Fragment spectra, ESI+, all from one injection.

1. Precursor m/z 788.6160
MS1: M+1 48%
60.0816 6 <C3H10N+>
71.0736 4
86.0969 27 <C5H12N+>
98.9844 3
104.1072 2
124.9997 19 <C2H6O4P+>
184.0729 100 <C5H15NO4P+>
788.6125 2 <precursor>
Identity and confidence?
PC 36:1, C44H86NO8P, [M+H]+; phosphatidylcholine by its class-specific fragments. tR 12.5 min. Energy setting: 40.

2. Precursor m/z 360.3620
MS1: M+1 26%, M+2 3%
58.0660 25 <C3H8N+>
60.0815 1
65.0392 1
88.1126 1
91.0546 61 <C7H7+>
117.0700 5 <C9H9+>
119.0855 75 <C9H11+>
240.2676 6
242.2838 1
268.2990 13 <C18H38N+ loss of C7H8>
360.3614 100 <precursor>
Identity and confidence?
Likely formula C25H46N ([M]+, ion C25H46N+). tR 12.4 min. Energy setting: 40.
Chance of each structure for C25H46N [M]+: (4-ethylphenyl)methyl-dimethyl-tetradecylazanium, CCCCCCCCCCCCCC[N+](C)(C)Cc1ccc(CC)cc1 0.49; Cetalkonium, CCCCCCCCCCCCCCCC[N+](C)(C)Cc1ccccc1 0.13; not listed 0.38

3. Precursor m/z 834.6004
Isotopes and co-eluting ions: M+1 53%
60.0816 5 <C3H10N+>
71.0736 4
86.0969 27 <C5H12N+>
98.9845 3
104.1072 2
124.9998 18 <C2H6O4P+>
184.0730 100 <C5H15NO4P+>
822.3880 1
834.5948 4 <precursor>
What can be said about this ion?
PC 40:6, C48H84NO8P, [M+H]+; phosphatidylcholine by its class-specific fragments. Sum composition; the individual chains are not resolved. tR 12.4 min. Energy setting: 40.

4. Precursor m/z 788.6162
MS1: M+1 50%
60.0816 6 <C3H10N+>
71.0736 3
86.0969 28 <C5H12N+>
98.9844 4
104.1072 2
124.9997 19 <C2H6O4P+>
184.0729 100 <C5H15NO4P+>
788.6141 3 <precursor>
Identity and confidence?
phosphatidylcholine; PC 36:1; C44H86NO8P; [M+H]+. tR 12.2 min. Energy setting: 40.

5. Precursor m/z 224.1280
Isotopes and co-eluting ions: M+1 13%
53.0393 5 <C4H5+>
58.0660 12 <C3H8N+>
60.0816 10 <C3H10N+>
67.9617 1
71.0447 1
79.0548 25 <C6H7+>
91.0547 19 <C7H7+>
93.0703 65 <C7H9+>
103.0543 2
119.0492 7 <C8H7O+>
121.0649 24 <C8H9O+>
122.9579 1
160.1116 1
164.1060 1
165.0543 34 <C9H9O3+ loss of C3H9N>
181.7797 1
188.1054 1
206.1158 1
224.1276 100 <precursor>
Annotation?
The ion is C12H18NO3+. tR 12.3 min. Energy setting: 40.
Chance of each structure for C12H18NO3 [M]+: tyrosine betaine, C[N+](C)(C)C(Cc1ccc(O)cc1)C(=O)O 0.10; C[N+](C)(C)CC(OC(=O)O)c1ccccc1 (in silico) 0.05; not listed 0.85

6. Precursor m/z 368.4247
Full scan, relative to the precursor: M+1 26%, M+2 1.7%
57.0707 6 <C4H9+>
60.0816 5 <C3H10N+>
71.0860 2 <C5H11+>
96.9993 3
200.2366 4 <C13H30N+>
368.4241 100 <precursor>
Identity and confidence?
The ion is C25H54N+. Likely class: Organonitrogen compounds. tR 12.3 min. Energy setting: 40.
Chance of each structure: methyltrioctylammonium, CCCCCCCC[N+](C)(CCCCCCCC)CCCCCCCC as [M]+ 0.30; docosyl(trimethyl)azanium, CCCCCCCCCCCCCCCCCCCCCC[N+](C)(C)C as [M]+ 0.13; N-dodecyl-N-methyldodecan-1-amine, CCCCCCCCCCCCN(C)CCCCCCCCCCCC as [M+H]+ 0.08; N-dodecyl-11-methyldodecan-1-amine, CCCCCCCCCCCCNCCCCCCCCCCC(C)C as [M+H]+ 0.04; N-ethyl-N-methyldocosan-1-amine, CCCCCCCCCCCCCCCCCCCCCCN(C)CC as [M+H]+ 0.03; not listed 0.42

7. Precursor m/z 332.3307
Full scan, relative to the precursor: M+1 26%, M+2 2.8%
58.0660 25 <C3H8N+>
65.0393 1
91.0547 56 <C7H7+>
117.0700 5 <C9H9+>
119.0856 82 <C9H11+>
212.2368 7 <C14H30N+>
240.2680 13 <C16H34N+ loss of C7H8>
332.3302 100 <precursor>
What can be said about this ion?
Best ion formula, uncertain: C23H42N+. tR 12.3 min. Energy setting: 40.
Chance of each structure for C23H42N [M]+: dodecyl-[(4-ethylphenyl)methyl]-dimethylazanium, CCCCCCCCCCCC[N+](C)(C)Cc1ccc(CC)cc1 0.27; Benzyl-dimethyl-tetradecylammonium, CCCCCCCCCCCCCC[N+](C)(C)Cc1ccccc1 0.08; dodecyl-dimethyl-(1-phenylpropan-2-yl)azanium, CCCCCCCCCCCC[N+](C)(C)C(C)Cc1ccccc1 0.06; not listed 0.59

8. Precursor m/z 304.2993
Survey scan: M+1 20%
58.0659 27 <C3H8N+>
60.0814 4
69.0704 3
91.0546 92 <C7H7+>
119.0853 4 <C9H11+>
120.8780 2
182.7765 2
185.9436 2
212.2367 24 <C14H30N+ loss of C7H8>
216.7957 2
304.2988 100 <precursor>
Which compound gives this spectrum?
[M]+ of C21H38N: Benzododecinium, CCCCCCCCCCCC[N+](C)(C)Cc1ccccc1, or an isomer much like it. Likely class: Benzene and substituted derivatives. tR 12.5 min. Energy setting: 40.
Chance of each structure for C21H38N [M]+: Benzododecinium, CCCCCCCCCCCC[N+](C)(C)Cc1ccccc1 0.96; not listed 0.04

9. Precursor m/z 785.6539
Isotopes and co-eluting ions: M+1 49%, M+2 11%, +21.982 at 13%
60.0816 5 <C3H10N+>
71.0735 4
86.0969 29 <C5H12N+>
98.9844 4
104.1072 2
124.9997 19 <C2H6O4P+>
184.0729 100 <C5H15NO4P+>
Which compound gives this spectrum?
SM 40:2;O2, C45H89N2O6P, [M+H]+; sphingomyelin by its class-specific fragments. tR 12.4 min. Energy setting: 40.

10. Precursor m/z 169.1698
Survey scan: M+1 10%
55.0550 2
67.0552 2
70.0658 5 <C4H8N+ loss of C6H13N>
72.0813 6 <C4H10N+ loss of C6H11N>
79.0547 3
81.0704 8 <C6H9+ loss of C4H12N2>
84.0813 9 <C5H10N+ loss of C5H11N>
95.0732 3
95.0860 2
96.0811 11 <C6H10N+ loss of C4H11N>
98.0967 10 <C6H12N+ loss of C4H9N>
100.1123 2
109.0650 11
109.0762 4
110.0607 3
111.1049 2
123.0805 7
124.1121 100 <C8H14N+ loss of C2H7N>
125.1073 20 <C7H13N2+ loss of C3H8>
126.1277 38 <C8H16N+ loss of C2H5N>
127.0496 1
127.0865 2
139.1228 4 <C8H15N2+ loss of C2H6>
140.1307 4
154.1463 2
167.1538 9
169.1696 35 <precursor>
Which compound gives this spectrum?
Likely formula C10H20N2 ([M+H]+, ion C10H21N2+). tR 12.3 min. Energy setting: 40.

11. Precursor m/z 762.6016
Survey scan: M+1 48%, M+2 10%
56.0503 1
60.0816 6 <C3H10N+>
71.0736 4
86.0969 29 <C5H12N+>
98.9845 4
104.1071 2
124.9998 19 <C2H6O4P+>
184.0730 100 <C5H15NO4P+>
762.5938 2
Best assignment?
PC 34:0, C42H84NO8P, [M+H]+; phosphatidylcholine by its class-specific fragments. tR 12.3 min. Energy setting: 40.

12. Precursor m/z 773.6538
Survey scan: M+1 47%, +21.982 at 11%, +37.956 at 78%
60.0818 6 <C3H10N+>
71.0737 3
86.0970 27 <C5H12N+>
98.9846 3
104.1075 2
124.9998 20 <C2H6O4P+>
184.0731 100 <C5H15NO4P+>
Best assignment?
Fragments are those of a sphingomyelin. Mass fits SM 39:1;O2, C44H89N2O6P, as [M+H]+. tR 12.4 min. Energy setting: 40.

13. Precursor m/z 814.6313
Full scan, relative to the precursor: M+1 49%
60.0816 6 <C3H10N+>
71.0736 4
86.0969 29 <C5H12N+>
98.9845 4
104.1072 2
124.9998 21 <C2H6O4P+>
184.0730 100 <C5H15NO4P+>
814.6293 2 <precursor>
What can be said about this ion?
Lipid: PC 38:2 (C46H88NO8P, [M+H]+). tR 12.5 min. Energy setting: 40.

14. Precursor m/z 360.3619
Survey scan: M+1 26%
58.0660 27 <C3H8N+>
60.0815 1
65.0394 1
88.1126 1
91.0547 61 <C7H7+>
104.0622 1
117.0700 6 <C9H9+>
119.0856 78 <C9H11+>
240.2679 7 <C16H34N+>
242.2845 1
268.2991 12 <C18H38N+ loss of C7H8>
360.3615 100 <precursor>
Which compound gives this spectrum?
The ion is C25H46N+. Likely class: Benzene and substituted derivatives. tR 12.2 min. Energy setting: 40.

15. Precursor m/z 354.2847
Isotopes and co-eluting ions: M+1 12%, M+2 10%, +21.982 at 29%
57.0707 9 <C4H9+>
59.0500 37 <C3H7O+>
87.0445 14 <C4H7O2+>
103.0757 100 <C5H11O2+>
268.9995 5
295.9812 5
308.1021 5
Identity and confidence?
Likely formula C17H36O6 ([M+NH4]+, ion C17H40NO6+). Likely class: Organooxygen compounds. tR 12.2 min. Energy setting: 40.
Chance of each structure for C17H36O6 [M+NH4]+: CCCCOCCOCCOCOCCOCCOCCCC 0.24; not listed 0.76

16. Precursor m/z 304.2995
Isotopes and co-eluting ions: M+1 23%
58.0660 30 <C3H8N+>
60.0814 4 <C3H10N+>
63.0055 2
68.9367 2
85.1162 2
91.0546 77 <C7H7+>
119.0857 3
182.1588 2
212.2365 20 <C14H30N+ loss of C7H8>
266.8197 2
304.2990 100 <precursor>
Identity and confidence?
[M]+ of C21H38N: Benzododecinium, CCCCCCCCCCCC[N+](C)(C)Cc1ccccc1, or an isomer much like it. Likely class: Benzene and substituted derivatives. tR 12.2 min. Energy setting: 40.
Chance of each structure for C21H38N [M]+: Benzododecinium, CCCCCCCCCCCC[N+](C)(C)Cc1ccccc1 0.97; not listed 0.03

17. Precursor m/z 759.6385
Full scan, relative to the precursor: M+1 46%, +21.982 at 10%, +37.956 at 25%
60.0816 5 <C3H10N+>
71.0737 2
86.0969 26 <C5H12N+>
98.9844 3
104.1070 2
124.9998 17 <C2H6O4P+>
184.0730 100 <C5H15NO4P+>
230.1215 1
257.1065 1
398.9250 1
593.1596 2
Best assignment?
SM 38:1;O2, C43H87N2O6P, [M+H]+; sphingomyelin by its class-specific fragments. tR 12.4 min. Energy setting: 40.

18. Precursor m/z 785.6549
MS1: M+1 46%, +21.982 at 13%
60.0816 6 <C3H10N+>
71.0736 3
86.0969 27 <C5H12N+>
98.9844 3
104.1072 2
124.9998 20 <C2H6O4P+>
184.0730 100 <C5H15NO4P+>
Identity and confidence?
sphingomyelin; SM 40:2;O2; C45H89N2O6P; [M+H]+. tR 12.2 min. Energy setting: 40.

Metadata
Organism or sample type: Mus musculus
Instrument: Thermo Q Exactive Plus Orbitrap
This injection: genotype: Fgf21 floxed control (wild type); treatment: transverse aortic constriction; method: positive ion mode, reversed phase C18; time: 3 days post-surgery; material: heart; surgery: TAC
Project: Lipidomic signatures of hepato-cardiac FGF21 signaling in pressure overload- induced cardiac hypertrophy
